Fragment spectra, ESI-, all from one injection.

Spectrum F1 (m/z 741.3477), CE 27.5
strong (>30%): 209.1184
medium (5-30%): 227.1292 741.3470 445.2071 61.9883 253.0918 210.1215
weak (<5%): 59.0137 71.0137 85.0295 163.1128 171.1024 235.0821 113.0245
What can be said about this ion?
No confident match or formula.

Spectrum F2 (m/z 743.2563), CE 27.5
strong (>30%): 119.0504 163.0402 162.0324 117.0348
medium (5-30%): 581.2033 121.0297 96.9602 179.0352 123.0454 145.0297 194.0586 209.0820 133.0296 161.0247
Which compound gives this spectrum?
C37H43O16-; most likely C37H44O16 as [M-H]-. No structure assigned.
Assigned peaks: 581.2033: C31H33O11-; 209.0820: C11H13O4-; 179.0352: C9H7O4-; 163.0402: C9H7O3-; 162.0324: C9H6O3-•; 161.0247: C9H5O3-; 145.0297: C9H5O2-; 133.0296: C8H5O2-; 123.0454: C7H7O2-; 121.0297: C7H5O2-; 119.0504: C8H7O-; 117.0348: C8H5O-

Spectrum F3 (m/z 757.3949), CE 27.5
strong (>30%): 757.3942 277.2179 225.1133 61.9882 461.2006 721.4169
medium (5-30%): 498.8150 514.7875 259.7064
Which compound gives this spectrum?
Unknown.

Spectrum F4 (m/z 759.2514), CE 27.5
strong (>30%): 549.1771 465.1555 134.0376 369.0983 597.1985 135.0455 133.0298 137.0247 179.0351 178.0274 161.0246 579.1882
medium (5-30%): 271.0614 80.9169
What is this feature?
Best ion formula, uncertain: C37H43O17-.
Assigned peaks: 597.1985: C31H33O12-; 579.1882: C31H31O11-; 549.1771: C30H29O10-; 465.1555: C26H25O8-; 369.0983: C20H17O7-; 271.0614: C15H11O5-; 179.0351: C9H7O4-; 178.0274: C9H6O4-•; 161.0246: C9H5O3-; 137.0247: C7H5O3-; 135.0455: C8H7O2-; 134.0376: C8H6O2-•; 133.0298: C8H5O2-

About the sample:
Organism listed for the study: Phyllostachys edulis
Mass spectrometer: Q Exactive
Title: Reference metabolome of Phyllostachys edulis, several tissues, redundant spectra removed
